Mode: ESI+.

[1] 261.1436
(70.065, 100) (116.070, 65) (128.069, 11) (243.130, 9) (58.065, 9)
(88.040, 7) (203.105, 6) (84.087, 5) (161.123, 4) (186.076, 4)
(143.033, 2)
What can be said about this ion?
C11H21N2O5+ fits the precursor and fragments; [M+H]+ of C11H20N2O5. Structure not assigned. RT = 2837 s.
Fragment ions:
- 58.065 C3H8N+
- 70.065 C4H8N+
- 88.040 C3H6NO2+
- 116.070 C5H10NO2+

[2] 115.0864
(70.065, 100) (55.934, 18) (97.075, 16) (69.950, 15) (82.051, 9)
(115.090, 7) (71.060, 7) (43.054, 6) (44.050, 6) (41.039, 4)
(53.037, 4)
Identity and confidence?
The ion is C5H11N2O+. Class: Carboxylic acids and derivatives. RT = 2853 s.
Ranked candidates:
- 3-aminopiperidin-2-one, NC1CCCNC1=O as [M+H]+, p=0.22
- Ornithine, NCCCC(N)C(=O)O as [M+H-H2O]+, p=0.16
- prolinamide, NC(=O)C1CCCN1 as [M+H]+, p=0.04
- something else, p=0.58
Fragment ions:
- 41.039 C3H5+ (C2H6N2O lost)
- 43.054 C3H7+ (C2H4N2O lost)
- 44.050 C2H6N+ (C3H5NO lost)
- 70.065 C4H8N+ (CH3NO lost)
- 71.060 C3H7N2+ (C2H4O lost)
- 97.075 C5H9N2+ (H2O lost)

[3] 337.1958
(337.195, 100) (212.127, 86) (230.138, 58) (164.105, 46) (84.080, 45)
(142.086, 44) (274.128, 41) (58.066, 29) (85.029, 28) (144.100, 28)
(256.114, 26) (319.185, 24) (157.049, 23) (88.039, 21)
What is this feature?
Ion C14H29N2O7+, likely [M+H]+ of C14H28N2O7; structure open. RT = 2884 s.
Fragment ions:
- 58.066 C3H8N+
- 85.029 C4H5O2+
- 88.039 C3H6NO2+
- 142.086 C7H12NO2+
- 157.049 C7H9O4+
- 212.127 C11H18NO3+
- 230.138 C11H20NO4+
- 274.128 C12H20NO6+ (C2H9NO lost)
- 319.185 C14H27N2O6+ (H2O lost)
- 337.195 C14H29N2O7+ precursor

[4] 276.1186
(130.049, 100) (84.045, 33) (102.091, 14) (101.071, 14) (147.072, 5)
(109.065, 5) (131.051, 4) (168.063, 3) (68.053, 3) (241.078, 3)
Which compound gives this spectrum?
The ion is C10H18N3O6+. Class: Carboxylic acids and derivatives. RT = 3177 s.
Fragment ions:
- 84.045 C4H6NO+
- 101.071 C4H9N2O+
- 102.091 C5H12NO+
- 109.065 C7H9O+
- 130.049 C5H8NO3+

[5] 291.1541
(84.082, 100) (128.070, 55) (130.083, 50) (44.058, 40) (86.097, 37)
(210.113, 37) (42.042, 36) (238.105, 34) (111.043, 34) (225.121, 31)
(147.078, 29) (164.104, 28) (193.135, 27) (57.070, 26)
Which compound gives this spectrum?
The ion is C12H23N2O6+. Class: Carboxylic acids and derivatives. RT = 3435 s.
Fragment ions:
- 57.070 C4H9+
- 84.082 C5H10N+
- 86.097 C5H12N+
- 111.043 C6H7O2+
- 128.070 C6H10NO2+
- 193.135 C11H17N2O+ (CH6O5 lost)
- 210.113 C11H16NO3+ (CH7NO3 lost)

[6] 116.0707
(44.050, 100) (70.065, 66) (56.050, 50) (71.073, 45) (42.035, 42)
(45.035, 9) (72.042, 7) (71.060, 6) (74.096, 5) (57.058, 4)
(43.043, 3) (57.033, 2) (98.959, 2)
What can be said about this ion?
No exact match. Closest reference: Dimethylglycine, CN(C)CC(=O)O ([M+H]+ 104.0706), shifted by +12.0000 (+C). So [M+H]+ of C5H9NO2. Treat the relationship as a lead only. RT = 3510 s.
Fragment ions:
- 42.035 C2H4N+ (C3H6O2 lost)
- 44.050 C2H6N+ (C3H4O2 lost)
- 56.050 C3H6N+ (C2H4O2 lost)
- 70.065 C4H8N+ (CH2O2 lost)

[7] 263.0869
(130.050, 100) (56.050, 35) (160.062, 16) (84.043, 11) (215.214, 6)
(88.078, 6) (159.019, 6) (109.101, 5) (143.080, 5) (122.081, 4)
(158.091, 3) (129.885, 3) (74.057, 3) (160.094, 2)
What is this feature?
Ion C9H15N2O7+, likely [M+H]+ of C9H14N2O7; structure open. Class: Carboxylic acids and derivatives. RT = 3523 s.
Ranked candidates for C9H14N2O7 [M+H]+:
- O=CN(CCN(CC(=O)O)CC(=O)O)CC(=O)O (in silico), p=0.16
- something else, p=0.84
Fragment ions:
- 56.050 C3H6N+
- 109.101 C8H13+
- 130.050 C5H8NO3+
- 143.080 C6H11N2O2+

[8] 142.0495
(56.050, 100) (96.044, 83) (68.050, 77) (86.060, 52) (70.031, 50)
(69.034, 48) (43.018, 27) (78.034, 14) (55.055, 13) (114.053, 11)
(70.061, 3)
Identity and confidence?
The ion is C6H8NO3+. RT = 3593 s.
Ranked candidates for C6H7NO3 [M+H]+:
- 3-amino-5-hydroxy-7-oxabicyclo[4.1.0]hept-3-en-2-one, NC1=CC(O)C2OC2C1=O, p=0.48
- 2-Aminomuconic semialdehyde, NC(=CC=CC=O)C(=O)O, p=0.04
- 3,5-dihydroxy-2-methyl-1H-pyridin-4-one, Cc1[nH]cc(O)c(=O)c1O, p=0.04
- 5-amino-3-hydroxy-7-oxabicyclo[4.1.0]hept-3-en-2-one, NC1C=C(O)C(=O)C2OC12, p=0.04
- something else, p=0.40
Fragment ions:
- 43.018 C2H3O+ (C4H5NO2 lost)
- 55.055 C4H7+ (C2HNO3 lost)
- 56.050 C3H6N+ (C3H2O3 lost)
- 68.050 C4H6N+ (C2H2O3 lost)
- 69.034 C4H5O+ (C2H3NO2 lost)
- 78.034 C5H4N+ (CH2O2 + H2O lost)
- 86.060 C4H8NO+ (C2O2 lost)
- 96.044 C5H6NO+ (CH2O2 lost)

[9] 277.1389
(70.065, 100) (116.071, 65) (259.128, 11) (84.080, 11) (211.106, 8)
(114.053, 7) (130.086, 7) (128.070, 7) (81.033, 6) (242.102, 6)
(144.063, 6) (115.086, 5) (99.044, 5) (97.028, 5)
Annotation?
The ion is C11H21N2O6+. Class: Carboxylic acids and derivatives. RT = 3627 s.
Ranked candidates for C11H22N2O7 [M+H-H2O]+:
- NC(CCCNCC(=O)C(O)C(O)C(O)CO)C(=O)O (in silico), p=0.13
- NC(CCCNCC1(O)OCC(O)C(O)C1O)C(=O)O, p=0.09
- NC(CCCNCC1(O)OC(CO)C(O)C1O)C(=O)O (in silico), p=0.04
- NCCCC(NCC(=O)C(O)C(O)C(O)CO)C(=O)O, p=0.04
- something else, p=0.70
Fragment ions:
- 70.065 C4H8N+
- 81.033 C5H5O+
- 84.080 C5H10N+
- 97.028 C5H5O2+
- 99.044 C5H7O2+
- 115.086 C5H11N2O+
- 116.071 C5H10NO2+
- 128.070 C6H10NO2+
- 130.086 C6H12NO2+
- 242.102 C11H16NO5+ (H2O + NH3 lost)
- 259.128 C11H19N2O5+ (H2O lost)

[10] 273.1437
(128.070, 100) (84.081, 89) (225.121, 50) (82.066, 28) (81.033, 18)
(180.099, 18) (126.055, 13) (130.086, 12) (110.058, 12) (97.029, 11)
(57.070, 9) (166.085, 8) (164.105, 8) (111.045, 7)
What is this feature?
The ion is C12H21N2O5+. Class: Carboxylic acids and derivatives. RT = 3633 s.
Fragment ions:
- 57.070 C4H9+
- 81.033 C5H5O+
- 82.066 C5H8N+
- 84.081 C5H10N+
- 97.029 C5H5O2+
- 111.045 C6H7O2+
- 126.055 C6H8NO2+
- 128.070 C6H10NO2+
- 130.086 C6H12NO2+

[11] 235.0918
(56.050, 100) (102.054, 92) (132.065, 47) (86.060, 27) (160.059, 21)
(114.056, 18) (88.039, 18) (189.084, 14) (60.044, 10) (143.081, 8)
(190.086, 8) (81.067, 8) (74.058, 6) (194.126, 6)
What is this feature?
Ion C8H15N2O6+, likely [M+H]+ of C8H14N2O6; structure open. Class: Carboxylic acids and derivatives. RT = 3643 s.
Ranked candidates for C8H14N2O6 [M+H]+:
- Ethylenediaminetriacetic acid, O=C(O)CNCCN(CC(=O)O)CC(=O)O, p=0.54
- something else, p=0.46
Fragment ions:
- 56.050 C3H6N+
- 60.044 C2H6NO+
- 86.060 C4H8NO+
- 88.039 C3H6NO2+
- 102.054 C4H8NO2+
- 114.056 C5H8NO2+
- 132.065 C5H10NO3+
- 143.081 C6H11N2O2+ (C2H4O4 lost)
- 160.059 C6H10NO4+ (C2H5NO2 lost)

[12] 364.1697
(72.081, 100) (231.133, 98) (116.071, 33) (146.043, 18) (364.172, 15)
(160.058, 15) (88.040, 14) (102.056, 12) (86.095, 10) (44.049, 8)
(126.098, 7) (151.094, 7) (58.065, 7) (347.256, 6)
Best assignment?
Ion C14H26N3O8+, likely [M+H]+ of C14H25N3O8; structure open. Class: Carboxylic acids and derivatives. RT = 3719 s.
Fragment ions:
- 44.049 C2H6N+
- 58.065 C3H8N+
- 72.081 C4H10N+
- 88.040 C3H6NO2+
- 102.056 C4H8NO2+
- 116.071 C5H10NO2+
- 231.133 C10H19N2O4+
- 364.172 C14H26N3O8+ precursor

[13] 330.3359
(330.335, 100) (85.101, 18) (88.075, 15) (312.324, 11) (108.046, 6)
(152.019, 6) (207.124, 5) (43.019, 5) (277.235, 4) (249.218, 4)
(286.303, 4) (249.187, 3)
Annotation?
The ion is C20H44NO2+. RT = 6200 s.
Ranked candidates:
- 2-[hexadecyl(2-hydroxyethyl)amino]ethanol, CCCCCCCCCCCCCCCCN(CCO)CCO as [M+H]+, p=0.46
- eicosanoate, CCCCCCCCCCCCCCCCCCCC(=O)O as [M+NH4]+, p=0.04
- something else, p=0.50
Fragment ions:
- 43.019 C2H3O+
- 85.101 C6H13+
- 88.075 C4H10NO+
- 312.324 C20H42NO+ (H2O lost)
- 330.335 C20H44NO2+ precursor

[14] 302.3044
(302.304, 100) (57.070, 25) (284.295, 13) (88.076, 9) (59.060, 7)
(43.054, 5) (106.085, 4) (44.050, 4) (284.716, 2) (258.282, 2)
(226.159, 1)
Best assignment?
Tentative: 2,2'-(Tetradecylimino)diethanol (C18H39NO2, [M+H]+), CCCCCCCCCCCCCCN(CCO)CCO, or a close isomer. Branching and double-bond position are not determined by this spectrum. RT = 6681 s.
Fragment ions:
- 43.054 C3H7+
- 44.050 C2H6N+
- 57.070 C4H9+
- 88.076 C4H10NO+
- 106.085 C4H12NO2+
- 284.295 C18H38NO+ (H2O lost)
- 302.304 C18H40NO2+ precursor

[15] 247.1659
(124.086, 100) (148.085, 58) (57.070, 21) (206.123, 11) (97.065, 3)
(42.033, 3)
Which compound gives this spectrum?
The ion is C12H19N6+. This ion alone may not settle the call. RT = 6741 s.
Fragment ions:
- 57.070 C4H9+
- 124.086 C6H10N3+

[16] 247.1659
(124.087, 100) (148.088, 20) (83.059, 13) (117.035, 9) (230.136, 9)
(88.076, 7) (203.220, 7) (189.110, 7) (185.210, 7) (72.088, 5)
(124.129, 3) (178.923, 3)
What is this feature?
The ion is C12H19N6+. This ion alone may not settle the call. RT = 6808 s.
Fragment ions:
- 83.059 C4H7N2+
- 124.087 C6H10N3+
- 148.088 C8H10N3+ (C4H9N3 lost)

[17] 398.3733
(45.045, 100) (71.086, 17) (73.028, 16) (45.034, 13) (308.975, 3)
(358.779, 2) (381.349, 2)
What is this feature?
Best formula C23H47N3O2 as [M+H]+; not identified further. RT = 7132 s.
Fragment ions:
- 45.034 C2H5O+
- 71.086 C5H11+
- 73.028 C3H5O2+

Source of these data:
Organism: Homo sapiens
Instrument: 6545 Q-TOF LC/MS
Dose: 15 uL injection
Data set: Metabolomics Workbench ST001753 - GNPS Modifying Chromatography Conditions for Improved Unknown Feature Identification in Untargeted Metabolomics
Tags: GNPS
MassIVE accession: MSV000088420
